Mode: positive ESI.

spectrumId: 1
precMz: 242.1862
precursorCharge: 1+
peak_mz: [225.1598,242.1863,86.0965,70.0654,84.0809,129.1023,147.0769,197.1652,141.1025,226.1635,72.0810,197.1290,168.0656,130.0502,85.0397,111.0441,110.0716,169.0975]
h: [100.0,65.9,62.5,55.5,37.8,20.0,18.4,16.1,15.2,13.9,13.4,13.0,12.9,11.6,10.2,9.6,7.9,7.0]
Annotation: Ion formula probably C12H24N3O2+. Observed at 0.8 min.
Fragment ions: m/z 70.0654 C4H8N+ | m/z 72.0810 C4H10N+ | m/z 84.0809 C5H10N+ | m/z 85.0397 C3H5N2O+ | m/z 86.0965 C5H12N+ | m/z 110.0716 C5H8N3+ | m/z 111.0441 C6H7O2+ | m/z 129.1023 C6H13N2O+ | m/z 141.1025 C7H13N2O+ | m/z 169.0975 C8H13N2O2+ loss of C4H11N | m/z 197.1290 C10H17N2O2+ loss of C2H7N | m/z 197.1652 C11H21N2O+ loss of CH3NO | m/z 225.1598 C12H21N2O2+ loss of NH3 | m/z 242.1863 C12H24N3O2+ precursor

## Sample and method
Organism: Lactobacillus acidophilus
Acquired on: Q Exactive
Preparation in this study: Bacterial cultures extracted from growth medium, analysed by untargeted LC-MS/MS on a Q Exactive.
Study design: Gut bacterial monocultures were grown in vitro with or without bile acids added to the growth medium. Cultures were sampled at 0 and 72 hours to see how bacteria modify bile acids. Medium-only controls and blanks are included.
Run details: material: bacterial culture; treatment: bile acids added; strain: G000011985 | Lactobacillus acidophilus ATCC 832; time: 72 h
Dataset: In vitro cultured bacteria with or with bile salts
